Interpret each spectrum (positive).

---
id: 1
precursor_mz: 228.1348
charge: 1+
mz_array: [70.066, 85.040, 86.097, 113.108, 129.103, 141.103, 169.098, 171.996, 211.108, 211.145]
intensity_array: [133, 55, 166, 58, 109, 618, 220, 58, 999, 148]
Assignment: Main product ions: 211.108 C10H15N2O3+, 169.098 C8H13N2O2+, 141.103 C7H13N2O+, 86.097 C5H12N+. Ion C10H18N3O3+, likely [M+H]+ of C10H17N3O3; structure open. Retention time: 69 s.
Ranked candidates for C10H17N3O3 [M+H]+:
  Cordycedipeptide A, CCC(C)C1NC(=O)C(CC(N)=O)NC1=O, p=0.39
  CC(C)CC1NC(=O)C(CC(N)=O)NC1=O, p=0.20
  other, p=0.41

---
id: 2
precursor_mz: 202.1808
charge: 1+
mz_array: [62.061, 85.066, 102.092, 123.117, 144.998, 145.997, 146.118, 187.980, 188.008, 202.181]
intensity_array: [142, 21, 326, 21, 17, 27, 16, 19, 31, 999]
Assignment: Peaks explained: 123.117 C9H15+, 102.092 C5H12NO+, 62.061 C2H8NO+. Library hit: 4-Hydroxy-1-(2-hydroxyethyl)-2,2,6,6-tetramethylpiperidine; C11H23NO2; [M+H]+; CC1(C)CC(O)CC(C)(C)N1CCO. Retention time: 67 s.

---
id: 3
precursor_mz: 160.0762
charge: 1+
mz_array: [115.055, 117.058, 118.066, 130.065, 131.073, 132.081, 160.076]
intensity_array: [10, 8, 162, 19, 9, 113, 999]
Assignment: Assigned ions: 132.081 C9H10N+, 130.065 C9H8N+, 118.066 C8H8N+, 115.055 C9H7+. Level 2: Indole-3-acetaldehyde | C10H9NO | [M+H]+ | O=CCc1c[nH]c2ccccc12. Retention time: 74 s.

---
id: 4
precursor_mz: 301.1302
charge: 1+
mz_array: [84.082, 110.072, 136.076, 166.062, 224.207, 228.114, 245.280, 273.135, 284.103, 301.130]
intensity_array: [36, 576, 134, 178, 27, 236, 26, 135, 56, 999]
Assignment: The ion is C15H17N4O3+. Retention time: 80 s.
Ranked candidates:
  YH dipeptide, NC(Cc1ccc(O)cc1)C(=O)NC(Cc1cnc[nH]1)C(=O)O as [M+H-H2O]+, p=0.24
  histidyltyrosine, NC(Cc1cnc[nH]1)C(=O)NC(Cc1ccc(O)cc1)C(=O)O as [M+H-H2O]+, p=0.05
  O=C1NC(Cc2cnc[nH]2)C(=O)NC1Cc1ccc(O)cc1 as [M+H]+ (in silico), p=0.03
  other, p=0.68

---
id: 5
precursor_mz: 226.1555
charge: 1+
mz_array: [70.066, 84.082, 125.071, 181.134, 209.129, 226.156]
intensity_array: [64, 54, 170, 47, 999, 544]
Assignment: Ion C11H20N3O2+, likely [M+H]+ of C11H19N3O2; structure open. Retention time: 70 s.
Ranked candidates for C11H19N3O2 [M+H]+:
  NCCCCC1NC(=O)C2CCCN2C1=O, p=0.30
  other, p=0.70

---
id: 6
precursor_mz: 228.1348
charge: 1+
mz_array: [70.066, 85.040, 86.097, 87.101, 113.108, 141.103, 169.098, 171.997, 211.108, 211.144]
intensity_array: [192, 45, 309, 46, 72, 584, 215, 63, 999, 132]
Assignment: Ion C10H18N3O3+, likely [M+H]+ of C10H17N3O3; structure open. Likely class: Carboxylic acids and derivatives. Retention time: 111 s.
Ranked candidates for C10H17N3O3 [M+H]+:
  Cordycedipeptide A, CCC(C)C1NC(=O)C(CC(N)=O)NC1=O, p=0.39
  CC(C)CC1NC(=O)C(CC(N)=O)NC1=O, p=0.20
  other, p=0.41

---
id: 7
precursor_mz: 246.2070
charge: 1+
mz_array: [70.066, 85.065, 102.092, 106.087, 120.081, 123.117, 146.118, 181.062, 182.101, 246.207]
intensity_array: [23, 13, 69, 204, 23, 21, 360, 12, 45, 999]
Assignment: Ion C13H28NO3+, likely [M+H]+ of C13H27NO3; structure open. Retention time: 97 s.
Ranked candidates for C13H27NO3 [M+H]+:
  CC1(C)CC(O)CC(C)(C)N1CCOCCO (in silico), p=0.17
  CC(C)(O)CON1C(C)(C)CC(O)CC1(C)C, p=0.09
  other, p=0.74

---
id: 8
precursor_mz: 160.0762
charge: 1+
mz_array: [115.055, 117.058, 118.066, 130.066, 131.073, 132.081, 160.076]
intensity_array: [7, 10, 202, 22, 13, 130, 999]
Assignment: Putatively Indole-3-acetaldehyde (C10H9NO, [M+H]+): O=CCc1c[nH]c2ccccc12. Retention time: 95 s.

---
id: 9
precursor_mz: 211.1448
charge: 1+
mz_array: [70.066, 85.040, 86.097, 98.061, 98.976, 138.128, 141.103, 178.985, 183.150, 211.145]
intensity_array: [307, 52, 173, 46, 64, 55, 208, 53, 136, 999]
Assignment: Fragment formulas: 183.150 C10H19N2O+, 141.103 C7H13N2O+, 86.097 C5H12N+, 70.066 C4H8N+. Ion C11H19N2O2+, likely [M+H]+ of C11H18N2O2; structure open. Retention time: 55 s.
Ranked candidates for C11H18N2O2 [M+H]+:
  Cyclo(proline-leucine), CC(C)CC1NC(=O)C2CCCN2C1=O, p=0.46
  other, p=0.54

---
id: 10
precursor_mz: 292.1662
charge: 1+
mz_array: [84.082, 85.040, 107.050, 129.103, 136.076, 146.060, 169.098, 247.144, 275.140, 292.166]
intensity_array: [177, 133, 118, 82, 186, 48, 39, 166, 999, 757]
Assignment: Fragments: 275.140 C15H19N2O3+, 136.076 C8H10NO+, 84.082 C5H10N+. Ion C15H22N3O3+, likely [M+H]+ of C15H21N3O3; structure open. Retention time: 78 s.

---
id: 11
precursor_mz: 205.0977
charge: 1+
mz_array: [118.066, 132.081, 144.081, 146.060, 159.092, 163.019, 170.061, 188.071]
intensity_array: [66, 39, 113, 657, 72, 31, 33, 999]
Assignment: Main product ions: 188.071 C11H10NO2+, 146.060 C9H8NO+. Tryptophan, C11H12N2O2, [M+H]+, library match (level 2). SMILES c1ccc2c(CC(N)C(=O)O)c[nH]c2c1 Ambiguous: O=C(O)CNCc1c[nH]c2ccccc12 fits too. Retention time: 70 s.

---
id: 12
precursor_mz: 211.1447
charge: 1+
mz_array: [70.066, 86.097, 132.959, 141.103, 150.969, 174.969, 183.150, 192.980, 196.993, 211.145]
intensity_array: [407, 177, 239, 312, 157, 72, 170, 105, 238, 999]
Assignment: Ion C11H19N2O2+, likely [M+H]+ of C11H18N2O2; structure open. Retention time: 96 s.
Ranked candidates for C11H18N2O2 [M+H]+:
  Cyclo(proline-leucine), CC(C)CC1NC(=O)C2CCCN2C1=O, p=0.26
  other, p=0.74

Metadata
Organism or sample type: Pseudomonas vranovensis
Instrument: Q Exactive
Preparation in this study: Strains cultured, extracted and analyzed by LC-MS/MS on a Q Exactive.
Strain: T-26
Project: Tiny Earth JGI strains Batch 1
MassIVE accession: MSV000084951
